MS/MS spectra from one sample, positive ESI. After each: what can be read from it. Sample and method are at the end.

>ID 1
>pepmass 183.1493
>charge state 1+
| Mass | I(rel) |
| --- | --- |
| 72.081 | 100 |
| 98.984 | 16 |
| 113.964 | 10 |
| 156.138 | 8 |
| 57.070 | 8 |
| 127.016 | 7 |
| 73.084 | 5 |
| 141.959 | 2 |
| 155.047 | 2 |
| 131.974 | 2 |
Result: Ion C10H19N2O+, likely [M+H]+ of C10H18N2O; structure open. Observed at 176 s.
Peak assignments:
156.138: C9H18NO+ loss of HCN
72.081: C4H10N+
57.070: C4H9+

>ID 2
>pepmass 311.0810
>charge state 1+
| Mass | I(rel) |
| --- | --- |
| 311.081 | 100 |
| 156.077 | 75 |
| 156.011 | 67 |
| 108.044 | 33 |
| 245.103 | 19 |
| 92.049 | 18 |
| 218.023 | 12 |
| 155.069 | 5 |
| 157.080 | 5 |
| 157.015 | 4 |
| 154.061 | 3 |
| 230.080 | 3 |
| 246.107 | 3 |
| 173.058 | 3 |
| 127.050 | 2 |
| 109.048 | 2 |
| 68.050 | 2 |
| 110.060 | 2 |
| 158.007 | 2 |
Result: Putatively Sulfadimethoxine (C12H14N4O4S, [M+H]+): S(=O)(=O)(Nc1cc(OC)nc(OC)n1)c1ccc(N)cc1 Ambiguous: Sulfadoxine (COc1ncnc(NS(=O)(=O)c2ccc(N)cc2)c1OC) fits too. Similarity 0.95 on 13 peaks. Observed at 189 s.
Peak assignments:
311.081: C12H15N4O4S+ (precursor)
245.103: C12H13N4O2+ loss of H2O2S
218.023: C6H8N3O4S+ loss of C6H7N
156.077: C6H10N3O2+
156.011: C6H6NO2S+
154.061: C6H8N3O2+
127.050: C5H7N2O2+
110.060: C6H8NO+
108.044: C6H6NO+
92.049: C6H6N+

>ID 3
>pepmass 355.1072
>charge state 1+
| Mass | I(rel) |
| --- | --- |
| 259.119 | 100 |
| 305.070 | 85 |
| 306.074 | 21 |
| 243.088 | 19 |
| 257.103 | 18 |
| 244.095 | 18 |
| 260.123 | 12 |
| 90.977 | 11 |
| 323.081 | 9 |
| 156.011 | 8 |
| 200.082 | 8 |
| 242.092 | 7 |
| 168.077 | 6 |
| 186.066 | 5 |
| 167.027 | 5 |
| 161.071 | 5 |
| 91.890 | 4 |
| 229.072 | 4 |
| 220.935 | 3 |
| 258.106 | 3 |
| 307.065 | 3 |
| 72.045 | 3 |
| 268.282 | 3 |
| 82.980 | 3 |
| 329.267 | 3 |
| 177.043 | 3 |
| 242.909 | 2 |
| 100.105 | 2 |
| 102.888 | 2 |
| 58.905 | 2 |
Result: Ion C14H19N4O5S+, likely [M+H]+ of C14H18N4O5S; structure open. Observed at 212 s.
Peak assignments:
323.081: C13H15N4O4S+ loss of CH4O
305.070: C13H13N4O3S+ loss of CH6O2
259.119: C13H15N4O2+ loss of CH4O3S
257.103: C13H13N4O2+ loss of CH6O3S
244.095: C12H12N4O2+•
243.088: C12H11N4O2+
242.092: C13H12N3O2+
200.082: C11H10N3O+
186.066: C10H8N3O+
168.077: C7H10N3O2+
167.027: C7H7N2OS+
161.071: C9H9N2O+
156.011: C6H6NO2S+

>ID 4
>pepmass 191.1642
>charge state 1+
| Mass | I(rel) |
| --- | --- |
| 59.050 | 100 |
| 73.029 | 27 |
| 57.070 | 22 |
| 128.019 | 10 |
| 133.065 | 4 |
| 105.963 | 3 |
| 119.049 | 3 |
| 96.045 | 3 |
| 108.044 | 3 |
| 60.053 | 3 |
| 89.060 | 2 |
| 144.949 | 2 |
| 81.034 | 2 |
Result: Ion C10H23O3+, likely [M+H]+ of C10H22O3; structure open. Likely class: Organooxygen compounds. Observed at 205 s.
Peak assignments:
73.029: C3H5O2+
59.050: C3H7O+
57.070: C4H9+
Chance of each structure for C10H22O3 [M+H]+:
1-(1-butoxypropan-2-yloxy)propan-2-ol, CCCCOCC(C)OCC(C)O 0.22
2-(2-butoxypropoxy)propan-1-ol, CCCCOC(C)COC(C)CO 0.06
3-(3-butoxypropoxy)propan-1-ol, CCCCOCCCOCCCO (in silico) 0.04
other 0.68

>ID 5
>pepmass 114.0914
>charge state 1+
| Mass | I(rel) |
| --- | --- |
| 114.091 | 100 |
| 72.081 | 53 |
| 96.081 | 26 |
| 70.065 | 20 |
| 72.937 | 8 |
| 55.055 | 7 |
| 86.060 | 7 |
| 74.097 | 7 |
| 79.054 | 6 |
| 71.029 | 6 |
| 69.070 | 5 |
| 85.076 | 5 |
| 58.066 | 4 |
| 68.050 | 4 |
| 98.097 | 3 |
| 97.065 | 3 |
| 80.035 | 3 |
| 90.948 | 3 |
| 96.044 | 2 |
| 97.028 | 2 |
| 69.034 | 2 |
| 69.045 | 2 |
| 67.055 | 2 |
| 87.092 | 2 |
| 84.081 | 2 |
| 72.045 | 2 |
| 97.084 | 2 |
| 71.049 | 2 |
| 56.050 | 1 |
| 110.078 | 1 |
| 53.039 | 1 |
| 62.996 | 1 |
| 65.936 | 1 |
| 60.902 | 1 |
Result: The ion is C6H12NO+. Observed at 182 s.
Peak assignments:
114.091: C6H12NO+ (precursor)
97.065: C6H9O+ loss of NH3
96.081: C6H10N+ loss of H2O
86.060: C4H8NO+ loss of C2H4
79.054: C6H7+ loss of H2O + NH3
72.081: C4H10N+ loss of C2H2O
70.065: C4H8N+ loss of C2H4O
69.070: C5H9+ loss of CH3NO
68.050: C4H6N+ loss of C2H6O
58.066: C3H8N+ loss of C3H4O
55.055: C4H7+ loss of C2H5NO

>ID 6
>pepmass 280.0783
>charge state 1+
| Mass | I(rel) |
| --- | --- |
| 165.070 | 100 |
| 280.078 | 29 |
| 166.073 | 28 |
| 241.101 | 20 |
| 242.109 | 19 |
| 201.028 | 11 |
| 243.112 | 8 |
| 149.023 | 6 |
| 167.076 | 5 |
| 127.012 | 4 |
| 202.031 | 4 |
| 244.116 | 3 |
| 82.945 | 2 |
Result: Not annotated. Observed at 229 s.

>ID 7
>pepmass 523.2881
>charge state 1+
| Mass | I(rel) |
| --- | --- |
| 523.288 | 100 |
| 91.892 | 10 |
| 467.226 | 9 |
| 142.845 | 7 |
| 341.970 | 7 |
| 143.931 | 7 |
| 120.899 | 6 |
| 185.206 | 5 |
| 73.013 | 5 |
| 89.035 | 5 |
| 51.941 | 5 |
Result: Unknown. Observed at 229 s.

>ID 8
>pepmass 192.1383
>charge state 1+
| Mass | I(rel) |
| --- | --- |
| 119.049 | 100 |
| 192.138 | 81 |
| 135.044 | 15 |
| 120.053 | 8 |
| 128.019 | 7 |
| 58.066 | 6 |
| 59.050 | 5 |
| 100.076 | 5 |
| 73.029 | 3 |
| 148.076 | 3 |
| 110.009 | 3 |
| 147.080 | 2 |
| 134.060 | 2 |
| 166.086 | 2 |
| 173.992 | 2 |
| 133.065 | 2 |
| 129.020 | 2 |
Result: The ion is C12H18NO+. Observed at 227 s.
Peak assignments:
192.138: C12H18NO+ (precursor)
119.049: C8H7O+ loss of C4H11N
100.076: C5H10NO+ loss of C7H8
59.050: C3H7O+
58.066: C3H8N+

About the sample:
Organism or sample type: Homo sapiens
Instrument: Q Exactive
Material: human milk
